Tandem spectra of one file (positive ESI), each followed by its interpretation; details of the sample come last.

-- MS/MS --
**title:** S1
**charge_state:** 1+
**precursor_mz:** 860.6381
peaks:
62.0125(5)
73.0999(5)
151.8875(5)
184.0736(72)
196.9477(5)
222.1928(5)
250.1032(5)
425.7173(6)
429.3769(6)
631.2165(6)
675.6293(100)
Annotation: Fragments are those of a phosphatidylserine. Mass fits PS 41:1, C47H90NO10P, as [M+H]+.
Assigned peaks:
196.9477 C3H2O8P+
675.6293 C44H83O4+ (loss of C3H8NO6P)

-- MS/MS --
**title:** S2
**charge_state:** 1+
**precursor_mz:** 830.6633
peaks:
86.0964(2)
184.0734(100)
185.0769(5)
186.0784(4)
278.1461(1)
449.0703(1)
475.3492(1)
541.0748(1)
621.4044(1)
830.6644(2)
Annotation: Lipid: PC 39:1 (C47H92NO8P, [M+H]+).
Assigned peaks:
184.0734 C5H15NO4P+
830.6644 C47H93NO8P+ (precursor)

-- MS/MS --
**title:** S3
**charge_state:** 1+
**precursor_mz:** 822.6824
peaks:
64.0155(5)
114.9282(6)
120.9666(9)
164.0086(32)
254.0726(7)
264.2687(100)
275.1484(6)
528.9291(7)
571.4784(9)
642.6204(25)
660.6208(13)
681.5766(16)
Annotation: Level 3: HexCer 18:1;O2/25:2 | C49H91NO8 | [M+H]+.
Assigned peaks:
264.2687 C18H34N+
275.1484 C13H23O6+
642.6204 C43H80NO2+ (loss of C6H12O6)
660.6208 C47H80O+•

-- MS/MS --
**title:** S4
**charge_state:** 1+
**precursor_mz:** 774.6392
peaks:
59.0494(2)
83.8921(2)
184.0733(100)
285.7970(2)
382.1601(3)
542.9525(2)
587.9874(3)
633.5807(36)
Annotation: ether phosphatidylcholine; PC O-36:1; C44H88NO7P; [M+H]+.
Assigned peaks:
184.0733 C5H15NO4P+
633.5807 C41H77O4+ (loss of C3H12NO3P)

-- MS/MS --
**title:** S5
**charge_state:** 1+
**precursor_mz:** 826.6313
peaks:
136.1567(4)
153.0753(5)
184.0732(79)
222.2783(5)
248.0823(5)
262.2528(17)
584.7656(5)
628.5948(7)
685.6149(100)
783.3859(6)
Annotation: Ion formula C47H89NO8P+; adduct and structure open. Likely class: Glycerophospholipids. Estimated probability 1.00.
Assigned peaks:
153.0753 C5H13O5+
184.0732 C5H15NO4P+
262.2528 C18H32N+
685.6149 C45H81O4+ (loss of C2H8NO4P)

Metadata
Species: Homo sapiens
Instrument: Thermo Q Exactive Orbitrap
Preparation in this study: Monophasic extraction from cell plates with butanol-methanol 1:1; reversed-phase Acquity CSH C18 (100 x 2.1 mm, 1.7 um) LC, Thermo Q Exactive Orbitrap, positive mode.
Strain: 22Rv1
Material: prostate cancer cells
Genotype: THEM6 knockout 1 (CRISPR)
Extract: butanol-methanol 1:1
Sample: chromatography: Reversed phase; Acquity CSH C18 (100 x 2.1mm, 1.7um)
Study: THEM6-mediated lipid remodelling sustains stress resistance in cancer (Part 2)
